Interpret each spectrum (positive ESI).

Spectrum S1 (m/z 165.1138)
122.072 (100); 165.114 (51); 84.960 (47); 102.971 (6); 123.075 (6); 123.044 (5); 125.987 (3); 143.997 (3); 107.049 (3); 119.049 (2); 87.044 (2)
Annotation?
Ion C8H13N4+, likely [M+H]+ of C8H12N4; structure open. Class: Diazinanes. Estimated probability 0.94. Observed at 27 s.
Fragment ions: 165.114 = precursor; 122.072 = C6H8N3+ (C2H5N lost)
Structure candidates for C8H12N4 [M+H]+, most likely first: Pyrimidinylpiperazine, c1cnc(N2CCNCC2)nc1 0.41; none of these 0.59

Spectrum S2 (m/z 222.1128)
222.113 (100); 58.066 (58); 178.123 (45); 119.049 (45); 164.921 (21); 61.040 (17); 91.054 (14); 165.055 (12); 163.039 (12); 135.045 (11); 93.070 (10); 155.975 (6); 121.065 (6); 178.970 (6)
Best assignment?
Composition C12H16NO3+; not identified further. Estimated probability 1.00. Observed at 32 s.
Fragment ions: 222.113 = precursor; 178.123 = C11H16NO+ (CO2 lost); 165.055 = C9H9O3+ (C3H7N lost); 163.039 = C9H7O3+ (C3H9N lost); 135.045 = C8H7O2+ (C4H9NO lost); 121.065 = C8H9O+; 119.049 = C8H7O+; 93.070 = C7H9+; 91.054 = C7H7+; 58.066 = C3H8N+

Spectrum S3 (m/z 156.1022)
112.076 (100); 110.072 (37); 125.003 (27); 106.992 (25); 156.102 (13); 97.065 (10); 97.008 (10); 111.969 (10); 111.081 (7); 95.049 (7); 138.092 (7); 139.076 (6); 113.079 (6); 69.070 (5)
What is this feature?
Composition C8H14NO2+; not identified further. Estimated probability 0.97. Observed at 47 s.
Fragment ions: 156.102 = precursor; 139.076 = C8H11O2+ (NH3 lost); 138.092 = C8H12NO+ (H2O lost); 112.076 = C6H10NO+ (C2H4O lost); 111.081 = C7H11O+ (CH3NO lost); 97.065 = C6H9O+ (C2H5NO lost); 95.049 = C6H7O+ (C2H7NO lost); 69.070 = C5H9+ (C3H5NO2 lost)
Structure candidates for C8H13NO2 [M+H]+, most likely first: 2-(7-oxoazepan-2-yl)acetaldehyde, O=CCC1CCCCC(=O)N1 0.07; 2-[(2S,4S)-4-methyl-6-oxopiperidin-2-yl]acetaldehyde, CC1CC(=O)NC(CC=O)C1 0.04; none of these 0.89

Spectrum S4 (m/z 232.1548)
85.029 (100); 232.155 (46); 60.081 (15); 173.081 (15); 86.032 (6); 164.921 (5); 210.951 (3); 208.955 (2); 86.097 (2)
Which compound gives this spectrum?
CAR 4:0, C11H21NO4, [M+H]+; acylcarnitine by its class-specific fragments. Observed at 48 s.
Fragment ions: 232.155 = precursor; 173.081 = C8H13O4+ (C3H9N lost); 85.029 = C4H5O2+; 60.081 = C3H10N+

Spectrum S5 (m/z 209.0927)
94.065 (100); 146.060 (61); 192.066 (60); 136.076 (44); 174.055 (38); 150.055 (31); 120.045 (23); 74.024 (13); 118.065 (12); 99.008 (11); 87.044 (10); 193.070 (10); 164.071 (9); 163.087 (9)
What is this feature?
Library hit: Kynurenine; C10H12N2O3; [M+H]+; Nc1ccccc1C(=O)CC(N)C(=O)O. Compound class: Organic oxygen compounds > Organooxygen compounds. Observed at 33 s.
Fragment ions: 192.066 = C10H10NO3+ (NH3 lost); 174.055 = C10H8NO2+ (H2O + NH3 lost); 164.071 = C9H10NO2+ (CH3NO lost); 163.087 = C9H11N2O+ (CH2O2 lost); 150.055 = C8H8NO2+ (C2H5NO lost); 146.060 = C9H8NO+ (CH5NO2 lost); 136.076 = C8H10NO+ (*CC(=O)c1ccccc1N); 120.045 = C7H6NO+ (*C(=O)c1ccccc1N); 118.065 = C8H8N+ (C2H5NO3 lost); 99.008 = C4H3O3+; 94.065 = C6H8N+ (*c1ccccc1N); 74.024 = C2H4NO2+

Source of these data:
Species: Homo sapiens
Acquired on: Q Exactive
Material: serum
Title: U19 T1000 Serum Untargeted Metabolomics
Tags: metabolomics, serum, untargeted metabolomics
